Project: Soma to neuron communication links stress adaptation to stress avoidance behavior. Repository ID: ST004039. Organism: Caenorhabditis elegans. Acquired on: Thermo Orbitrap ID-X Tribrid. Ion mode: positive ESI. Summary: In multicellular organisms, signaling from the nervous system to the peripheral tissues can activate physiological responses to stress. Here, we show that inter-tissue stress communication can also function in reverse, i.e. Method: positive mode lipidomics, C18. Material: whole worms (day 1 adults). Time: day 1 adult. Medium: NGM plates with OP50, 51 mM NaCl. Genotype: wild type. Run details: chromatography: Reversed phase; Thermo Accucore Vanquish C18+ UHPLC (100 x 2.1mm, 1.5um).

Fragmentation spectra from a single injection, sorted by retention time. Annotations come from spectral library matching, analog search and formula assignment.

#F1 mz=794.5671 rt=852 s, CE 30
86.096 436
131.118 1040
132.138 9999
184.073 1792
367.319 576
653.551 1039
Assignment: Composition C43H82NNaO8P+; not identified further. Likely class: Glycerophospholipids. Another ion of the same compound would help confirm this. Confidence 0.96.
Fragment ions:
- m/z 86.096 C5H12N+
- m/z 132.138 C7H18NO+
- m/z 367.319 C23H43O3+

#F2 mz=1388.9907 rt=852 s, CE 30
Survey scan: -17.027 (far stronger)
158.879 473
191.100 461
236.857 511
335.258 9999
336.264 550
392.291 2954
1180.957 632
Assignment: Not annotated.

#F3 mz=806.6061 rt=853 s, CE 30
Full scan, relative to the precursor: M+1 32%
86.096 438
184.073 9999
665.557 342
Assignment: Composition C47H85NO7P+; not identified further. Confidence 0.99.
Fragment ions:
- m/z 86.096 C5H12N+
- m/z 184.073 C5H15NO4P+

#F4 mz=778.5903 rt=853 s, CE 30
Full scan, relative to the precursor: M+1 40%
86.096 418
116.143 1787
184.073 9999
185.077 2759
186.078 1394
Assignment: Unassigned.

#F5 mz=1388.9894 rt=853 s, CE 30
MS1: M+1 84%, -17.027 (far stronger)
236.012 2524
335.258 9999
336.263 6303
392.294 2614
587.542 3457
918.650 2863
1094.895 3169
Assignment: Unknown.

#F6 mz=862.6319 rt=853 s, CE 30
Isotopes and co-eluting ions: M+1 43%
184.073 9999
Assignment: Ion C50H89NO8P+, likely [M+H]+ of C50H88NO8P; structure open. Confidence 0.91.
Fragment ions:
- m/z 184.073 C5H15NO4P+

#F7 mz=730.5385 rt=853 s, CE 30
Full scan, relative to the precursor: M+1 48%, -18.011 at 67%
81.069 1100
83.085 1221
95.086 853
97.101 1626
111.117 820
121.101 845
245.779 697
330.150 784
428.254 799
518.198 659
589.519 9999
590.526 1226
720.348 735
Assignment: PE 35:2, C40H76NO8P, [M+H]+; phosphatidylethanolamine by its class-specific fragments.
Fragment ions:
- m/z 81.069 C6H9+
- m/z 83.085 C6H11+
- m/z 95.086 C7H11+
- m/z 97.101 C7H13+
- m/z 111.117 C8H15+
- m/z 121.101 C9H13+
- m/z 589.519 C38H69O4+ loss of C2H8NO4P
- m/z 590.526 C34H73NO4P+ loss of C6H4O4

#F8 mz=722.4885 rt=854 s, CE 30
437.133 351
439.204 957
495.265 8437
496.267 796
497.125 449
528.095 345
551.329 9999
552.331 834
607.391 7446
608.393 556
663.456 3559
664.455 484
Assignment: Not annotated.

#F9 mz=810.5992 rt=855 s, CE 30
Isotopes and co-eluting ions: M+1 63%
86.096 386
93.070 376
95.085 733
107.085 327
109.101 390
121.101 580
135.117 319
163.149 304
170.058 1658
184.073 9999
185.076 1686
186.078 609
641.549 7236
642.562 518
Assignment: PC 38:4, C46H84NO8P, [M+H]+; phosphatidylcholine by its class-specific fragments.
Fragment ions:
- m/z 95.085 C7H11+
- m/z 121.101 C9H13+
- m/z 170.058 C4H13NO4P+
- m/z 184.073 C5H15NO4P+
- m/z 641.549 C42H73O4+ loss of C4H12NO4P

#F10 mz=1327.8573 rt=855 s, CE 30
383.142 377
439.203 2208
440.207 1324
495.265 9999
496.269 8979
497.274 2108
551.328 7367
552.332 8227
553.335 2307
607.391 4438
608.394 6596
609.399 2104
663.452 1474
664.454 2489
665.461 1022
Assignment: Not annotated.

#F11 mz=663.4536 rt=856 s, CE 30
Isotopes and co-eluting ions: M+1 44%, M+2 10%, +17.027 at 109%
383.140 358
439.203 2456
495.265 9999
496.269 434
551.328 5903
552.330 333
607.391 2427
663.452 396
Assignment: [M+H]+ of Tris(2,4-di-tert-butylphenyl)phosphate (C42H63O4P); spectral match. CC(C)(C)c1ccc(OP(=O)(Oc2ccc(C(C)(C)C)cc2C(C)(C)C)Oc2ccc(C(C)(C)C)cc2C(C)(C)C)c(C(C)(C)C)c1. (Organic phosphoric acids and derivatives) Possibly an in-source product of F8.
Fragment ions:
- m/z 383.140 C22H24O4P+
- m/z 439.203 C26H32O4P+
- m/z 495.265 C30H40O4P+ loss of C12H24
- m/z 551.328 C34H48O4P+ loss of C8H16
- m/z 607.391 C38H56O4P+ loss of C4H8
- m/z 663.452 C42H64O4P+ precursor

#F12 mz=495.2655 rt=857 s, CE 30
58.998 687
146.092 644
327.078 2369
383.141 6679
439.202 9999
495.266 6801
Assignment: Composition C30H40O4P+; not identified further. Likely class: Organic phosphoric acids and derivatives. Possibly formed in the source. Confidence 1.00.
Fragment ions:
- m/z 327.078 C18H16O4P+ loss of C12H24
- m/z 383.141 C22H24O4P+ loss of C8H16
- m/z 439.202 C26H32O4P+ loss of C4H8
- m/z 495.266 C30H40O4P+ precursor
